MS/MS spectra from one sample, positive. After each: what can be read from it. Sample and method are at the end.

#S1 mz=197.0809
123.0799 20 C8H11O+ (loss of C2H2O3)
133.0648 30 C9H9O+ (loss of CH2O2 + H2O)
137.0581 11
151.0752 150 C9H11O2+ (loss of CH2O2)
152.0783 15
155.0701 56 C8H11O3+ (loss of C2H2O)
164.0467 13
179.0703 365 C10H11O3+ (loss of H2O)
180.0731 42
197.0810 999 C10H13O4+ precursor
-> [M+H]+, C10H12O4, COc1cc(O)c(C(C)=O)c(OC)c1, Xanthoxylin [level 2]. Class: Organooxygen compounds. Elutes at 4.8 min.

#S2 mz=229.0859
131.0499 76 C9H7O+ (loss of C5H6O2)
147.0447 23 C9H7O2+ (loss of C5H6O)
159.0433 36 C10H7O2+ (loss of C4H6O)
175.0394 133 C10H7O3+ (loss of C4H6)
187.0395 66 C11H7O3+ (loss of C3H6)
189.0551 96 C11H9O3+ (loss of C3H4)
211.0753 24 C14H11O2+ (loss of H2O)
213.0550 87 C13H9O3+ (loss of CH4)
214.0609 91
229.0861 999 C14H13O3+ precursor
-> Likely formula C14H12O3 ([M+H]+, ion C14H13O3+). Confidence 0.95. Elutes at 4.8 min.
Possible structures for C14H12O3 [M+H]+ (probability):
- Seselin, CC1(C)C=Cc2c(ccc3ccc(=O)oc23)O1 (19%)
- Xanthyletin, CC1(C)C=Cc2cc3ccc(=O)oc3cc2O1 (11%)
- other (70%)

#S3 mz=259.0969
189.0547 65 C11H9O3+ (loss of C4H6O)
201.0546 69 C12H9O3+ (loss of C3H6O)
205.0494 86 C11H9O4+ (loss of C4H6)
217.0505 73
217.0851 31 C13H13O3+ (loss of C2H2O)
227.0704 114 C14H11O3+ (loss of CH4O)
229.0493 300 C13H9O4+ (loss of C2H6)
230.0527 40
244.0719 59 C14H12O4+•
259.0971 999 C15H15O4+ precursor
-> The ion is C15H15O4+. Class: Coumarins and derivatives. Confidence 1.00. Elutes at 4.9 min.

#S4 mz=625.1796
269.0653 30
272.0563 60
287.0782 32
302.1028 318 C16H16NO5+
303.1073 48
324.0852 999
325.0884 153
-> The ion is C32H30N2NaO10+. Class: Quinolines and derivatives. Confidence 0.98. Elutes at 4.9 min.

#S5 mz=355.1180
121.0284 258 C7H5O2+
163.0392 107 C9H7O3+ (loss of C11H12O3)
177.0522 32
193.0869 119
219.0653 999 C12H11O4+ (loss of C8H8O2)
220.0690 98
355.1185 145 C20H19O6+ precursor
-> Likely formula C20H18O6 ([M+H]+, ion C20H19O6+). Confidence 0.99. Elutes at 4.9 min.

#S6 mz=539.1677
259.0937 43 C13H16NaO4+
281.0787 999 C15H14NaO4+
282.0822 167
283.0918 85
299.0891 170 C15H16NaO5+
300.0901 63
-> The ion is C30H28NaO8+. Confidence 0.99. Elutes at 5.0 min.

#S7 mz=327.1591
203.0339 101 C11H7O4+ (loss of C9H16)
213.0560 73
239.0713 240
241.0493 90 C14H9O4+ (loss of C6H14)
255.0651 135 C15H11O4+ (loss of C5H12)
271.0985 256
285.1117 571 C17H17O4+ (loss of C3H6)
286.1119 83
297.1128 157 C18H17O4+ (loss of C2H6)
327.1586 999 C20H23O4+ precursor
-> Likely formula C20H22O4 ([M+H]+, ion C20H23O4+). Confidence 0.96. Elutes at 5.1 min.
Possible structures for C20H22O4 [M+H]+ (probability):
- Dentatin, C=CC(C)(C)c1c2c(c(OC)c3ccc(=O)oc13)C=CC(C)(C)O2 (29%)
- C=CC(C)(C)c1c(OC)c2c(c3ccc(=O)oc13)OC(C)(C)C=C2 (17%)
- other (54%)

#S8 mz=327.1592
203.0349 65
211.0720 60
239.0693 255 C15H11O3+ (loss of C5H12O)
241.0499 90 C14H9O4+ (loss of C6H14)
255.0680 89
259.0972 68 C15H15O4+ (loss of C5H8)
271.0967 272 C16H15O4+ (loss of C4H8)
285.1128 160 C17H17O4+ (loss of C3H6)
297.1130 207 C18H17O4+ (loss of C2H6)
327.1601 999 C20H23O4+ precursor
-> Likely formula C20H22O4 ([M+H]+, ion C20H23O4+). Confidence 0.97. Elutes at 5.2 min.
Possible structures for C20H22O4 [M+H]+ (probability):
- Dentatin, C=CC(C)(C)c1c2c(c(OC)c3ccc(=O)oc13)C=CC(C)(C)O2 (29%)
- C=CC(C)(C)c1c(OC)c2c(c3ccc(=O)oc13)OC(C)(C)C=C2 (17%)
- other (54%)

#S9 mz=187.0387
103.0548 12
115.0534 27 C9H7+ (loss of C2O3)
131.0488 334 C9H7O+ (loss of C2O2)
132.0518 31
143.0481 22 C10H7O+ (loss of CO2)
159.0440 119 C10H7O2+ (loss of CO)
160.0470 17
171.0432 15
187.0393 999 C11H7O3+ precursor
-> Likely formula C11H6O3 ([M+H]+, ion C11H7O3+). Class: Coumarins and derivatives. Confidence 0.96. Elutes at 5.4 min.

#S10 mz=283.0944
180.0793 90
181.0877 135
196.1123 167
210.0926 155
214.0238 744 C10H7NaO4+•
215.0319 999 C10H8NaO4+ (loss of C5H8)
216.0357 155
233.0418 155
271.0478 252
283.0944 819 C15H16NaO4+ precursor
-> Likely formula C15H16O4 ([M+Na]+, ion C15H16NaO4+). Class: Coumarins and derivatives. Confidence 0.96. Elutes at 5.5 min.

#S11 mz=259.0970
131.0488 101 C9H7O+ (loss of C6H8O3)
145.0288 119 C9H5O2+ (loss of C6H10O2)
189.0548 409 C11H9O3+ (loss of C4H6O)
193.0498 211 C10H9O4+ (loss of C5H6)
203.0346 64
205.0497 380 C11H9O4+ (loss of C4H6)
217.0509 78
227.0712 75
229.0493 227 C13H9O4+ (loss of C2H6)
259.0972 999 C15H15O4+ precursor
-> The ion is C15H15O4+. Confidence 1.00. Elutes at 5.5 min.

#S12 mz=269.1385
107.0857 752 C8H11+ (loss of C6H10O5)
117.0698 141 C9H9+ (loss of C5H12O5)
135.0799 999 C9H11O+ (loss of C5H10O4)
136.0850 105
163.0755 850 C10H11O2+ (loss of C4H10O3)
181.1229 688 C11H17O2+ (loss of C3H4O3)
195.1019 97 C11H15O3+ (loss of C3H6O2)
209.1163 233 C12H17O3+ (loss of C2H4O2)
241.1433 193 C13H21O4+ (loss of CO)
266.0709 114
-> The ion is C14H21O5+. Confidence 1.00. Elutes at 5.6 min.

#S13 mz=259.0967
189.0536 65 C11H9O3+ (loss of C4H6O)
201.0549 74 C12H9O3+ (loss of C3H6O)
205.0491 246 C11H9O4+ (loss of C4H6)
213.0553 29
217.0492 53 C12H9O4+ (loss of C3H6)
227.0704 134 C14H11O3+ (loss of CH4O)
229.0493 322 C13H9O4+ (loss of C2H6)
230.0544 50
244.0727 52 C14H12O4+•
259.0964 999 C15H15O4+ precursor
-> The ion is C15H15O4+. Class: Coumarins and derivatives. Confidence 1.00. Elutes at 5.6 min.

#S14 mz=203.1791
95.0849 152 C7H11+ (loss of C8H12)
105.0698 69 C8H9+ (loss of C7H14)
107.0853 114 C8H11+ (loss of C7H12)
109.1014 117 C8H13+ (loss of C7H10)
119.0852 139 C9H11+ (loss of C6H12)
121.1012 50 C9H13+ (loss of C6H10)
133.1003 98 C10H13+ (loss of C5H10)
147.1163 217 C11H15+ (loss of C4H8)
161.1316 86 C12H17+ (loss of C3H6)
203.1795 999 C15H23+ precursor
-> The ion is C15H23+. Confidence 1.00. Elutes at 5.6 min.

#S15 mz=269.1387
107.0855 609 C8H11+ (loss of C6H10O5)
117.0696 109 C9H9+ (loss of C5H12O5)
135.0799 919 C9H11O+ (loss of C5H10O4)
163.0756 931 C10H11O2+ (loss of C4H10O3)
167.1082 140
181.1228 999 C11H17O2+ (loss of C3H4O3)
182.1259 116
195.1015 139 C11H15O3+ (loss of C3H6O2)
209.1186 324
241.1441 105 C13H21O4+ (loss of CO)
-> The ion is C14H21O5+. Confidence 1.00. Elutes at 5.6 min.

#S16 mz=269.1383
107.0853 768 C8H11+ (loss of C6H10O5)
135.0802 876 C9H11O+ (loss of C5H10O4)
163.0750 999 C10H11O2+ (loss of C4H10O3)
164.0785 135
167.1071 103 C10H15O2+ (loss of C4H6O3)
181.1227 987 C11H17O2+ (loss of C3H4O3)
182.1272 100
195.1020 229 C11H15O3+ (loss of C3H6O2)
209.1166 368 C12H17O3+ (loss of C2H4O2)
241.1434 205 C13H21O4+ (loss of CO)
-> The ion is C14H21O5+. Confidence 1.00. Elutes at 5.7 min.

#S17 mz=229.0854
131.0479 25
159.0436 37 C10H7O2+ (loss of C4H6O)
173.0592 32 C11H9O2+ (loss of C3H4O)
175.0386 112 C10H7O3+ (loss of C4H6)
187.0381 54 C11H7O3+ (loss of C3H6)
201.0543 77 C12H9O3+ (loss of C2H4)
211.0746 26 C14H11O2+ (loss of H2O)
213.0540 64 C13H9O3+ (loss of CH4)
214.0614 65 C13H10O3+•
229.0860 999 C14H13O3+ precursor
-> Likely formula C14H12O3 ([M+H]+, ion C14H13O3+). Confidence 0.96. Elutes at 5.7 min.
Possible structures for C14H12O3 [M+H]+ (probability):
- Seselin, CC1(C)C=Cc2c(ccc3ccc(=O)oc23)O1 (19%)
- Xanthyletin, CC1(C)C=Cc2cc3ccc(=O)oc3cc2O1 (11%)
- other (70%)

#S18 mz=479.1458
189.0555 70
224.1059 34
229.0855 32
251.0680 999 C14H12NaO3+
252.0713 155
269.0779 185 C14H14NaO4+
281.1139 37
371.1054 31
477.2229 44
479.1437 348 C28H24NaO6+ precursor
-> The ion is C28H24NaO6+. Class: Coumarins and derivatives. Confidence 0.99. Elutes at 5.9 min.

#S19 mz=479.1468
189.0548 71 C11H9O3+
203.0724 45
213.1283 59
251.0683 976 C14H12NaO3+
252.0714 173
266.0690 44
269.0790 219 C14H14NaO4+
371.1070 56 C27H15O2+ (loss of CH9NaO4)
477.2218 163
479.1471 999 C28H24NaO6+ precursor
-> The ion is C28H24NaO6+. Confidence 0.99. Elutes at 6.0 min.

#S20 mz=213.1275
165.0715 96
167.0851 93 C13H11+ (loss of C2H6O)
171.0808 284 C12H11O+ (loss of C3H6)
172.0869 142
181.1011 82 C14H13+ (loss of CH4O)
183.0802 203 C13H11O+ (loss of C2H6)
184.0864 94
185.0954 134 C13H13O+ (loss of C2H4)
198.1042 219 C14H14O+•
213.1280 999 C15H17O+ precursor
-> The ion is C15H17O+. Confidence 1.00. Elutes at 6.0 min.

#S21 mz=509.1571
229.0873 218
251.0679 463 C14H12NaO3+
252.0718 96
265.0835 862 C15H14NaO3+
266.0853 105
267.0630 273 C14H12NaO4+
281.0790 999 C15H14NaO4+
282.0827 144
299.0907 280 C17H15O5+
509.1567 974 C29H26NaO7+ precursor
-> Likely formula C29H26O7 ([M+Na]+, ion C29H26NaO7+). Class: Coumarins and derivatives. Confidence 0.91. Elutes at 6.2 min.

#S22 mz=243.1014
131.0490 387 C9H7O+ (loss of C6H8O2)
159.0436 100 C10H7O2+ (loss of C5H8O)
173.0602 69 C11H9O2+ (loss of C4H6O)
175.0385 90 C10H7O3+ (loss of C5H8)
187.0385 91 C11H7O3+ (loss of C4H8)
189.0545 826 C11H9O3+ (loss of C4H6)
190.0589 66
201.0551 140 C12H9O3+ (loss of C3H6)
213.0544 62 C13H9O3+ (loss of C2H6)
243.1017 999 C15H15O3+ precursor
-> The ion is C15H15O3+. Class: Coumarins and derivatives. Confidence 1.00. Elutes at 6.3 min.

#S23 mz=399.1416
205.0501 102 C11H9O4+ (loss of C9H15NaO3)
217.0493 45 C12H9O4+ (loss of C8H15NaO3)
233.0808 237 C13H13O4+ (loss of C7H11NaO3)
297.0740 999
298.0804 144 C15H15NaO5+•
315.0847 607
316.0878 81
385.1180 64
397.1812 91
399.1417 534 C20H24NaO7+ precursor
-> Likely formula C20H24O7 ([M+Na]+, ion C20H24NaO7+). Class: Coumarins and derivatives. Confidence 0.97. Elutes at 6.4 min.

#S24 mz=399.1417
205.0503 51
233.0807 221 C13H13O4+ (loss of C7H11NaO3)
234.0860 37
297.0743 999 C17H13O5+ (loss of C3H11NaO2)
298.0782 131
315.0844 577
316.0898 79
385.1209 61
397.1824 67
399.1430 401 C20H24NaO7+ precursor
-> Likely formula C20H24O7 ([M+Na]+, ion C20H24NaO7+). Class: Coumarins and derivatives. Confidence 0.98. Elutes at 6.4 min.

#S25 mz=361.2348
81.0288 51
159.1159 38 C12H15+
161.1325 91 C12H17+
201.1237 41 C12H18NaO+ (loss of C8H16O3)
259.0966 34
259.1670 424 C15H24NaO2+ (loss of C5H10O2)
260.1727 77
359.1828 110
359.2181 84
361.2354 999 C20H34NaO4+ precursor
-> Likely formula C20H34O4 ([M+Na]+, ion C20H34NaO4+). Class: Prenol lipids. Confidence 0.93. Elutes at 6.4 min.

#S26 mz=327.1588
203.0332 71 C11H7O4+ (loss of C9H16)
211.0728 56
239.0694 262 C15H11O3+ (loss of C5H12O)
241.0473 59
255.0655 66 C15H11O4+ (loss of C5H12)
270.0743 109
271.0963 239 C16H15O4+ (loss of C4H8)
285.1120 161 C17H17O4+ (loss of C3H6)
297.1123 132 C18H17O4+ (loss of C2H6)
327.1587 999 C20H23O4+ precursor
-> Likely formula C20H22O4 ([M+H]+, ion C20H23O4+). Confidence 0.96. Elutes at 6.4 min.
Possible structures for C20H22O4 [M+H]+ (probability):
- Dentatin, C=CC(C)(C)c1c2c(c(OC)c3ccc(=O)oc13)C=CC(C)(C)O2 (29%)
- C=CC(C)(C)c1c(OC)c2c(c3ccc(=O)oc13)OC(C)(C)C=C2 (17%)
- other (54%)

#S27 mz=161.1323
81.0698 108 C6H9+ (loss of C6H8)
91.0552 66
93.0700 41 C7H9+ (loss of C5H8)
95.0850 22 C7H11+ (loss of C5H6)
105.0693 485 C8H9+ (loss of C4H8)
107.0829 48
119.0851 314 C9H11+ (loss of C3H6)
131.0830 27
133.0990 71
161.1323 999 C12H17+ precursor
-> The ion is C12H17+. Confidence 0.99. Elutes at 6.5 min.

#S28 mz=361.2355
81.0308 65 C3H6NaO+
105.0699 22 C8H9+
119.0854 29 C9H11+
125.0581 71
161.1330 48 C12H17+
201.1271 42
259.1682 494 C17H23O2+ (loss of C3H11NaO2)
260.1713 64
359.2200 27
361.2354 999 C20H34NaO4+ precursor
-> Likely formula C20H34O4 ([M+Na]+, ion C20H34NaO4+). Class: Prenol lipids. Confidence 0.97. Elutes at 6.5 min.

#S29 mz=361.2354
81.0305 90 C3H6NaO+
105.0702 95 C8H9+
121.1011 144 C9H13+
125.0579 182 C5H10NaO2+
159.1168 103 C12H15+
161.1332 201 C12H17+
201.1258 85
259.1672 999 C15H24NaO2+ (loss of C5H10O2)
260.1712 162
361.2360 802 C20H34NaO4+ precursor
-> Likely formula C20H34O4 ([M+Na]+, ion C20H34NaO4+). Class: Prenol lipids. Confidence 0.96. Elutes at 6.6 min.

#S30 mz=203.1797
81.0697 73 C6H9+ (loss of C9H14)
95.0857 118 C7H11+ (loss of C8H12)
105.0698 83 C8H9+ (loss of C7H14)
109.1003 112 C8H13+ (loss of C7H10)
119.0848 150 C9H11+ (loss of C6H12)
121.1011 65 C9H13+ (loss of C6H10)
133.1006 180 C10H13+ (loss of C5H10)
147.1166 222 C11H15+ (loss of C4H8)
161.1313 101 C12H17+ (loss of C3H6)
203.1804 999 C15H23+ precursor
-> The ion is C15H23+. Confidence 1.00. Elutes at 6.8 min.

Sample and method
Species: Citrus sinensis
Instrument: maXis 4G
Preparation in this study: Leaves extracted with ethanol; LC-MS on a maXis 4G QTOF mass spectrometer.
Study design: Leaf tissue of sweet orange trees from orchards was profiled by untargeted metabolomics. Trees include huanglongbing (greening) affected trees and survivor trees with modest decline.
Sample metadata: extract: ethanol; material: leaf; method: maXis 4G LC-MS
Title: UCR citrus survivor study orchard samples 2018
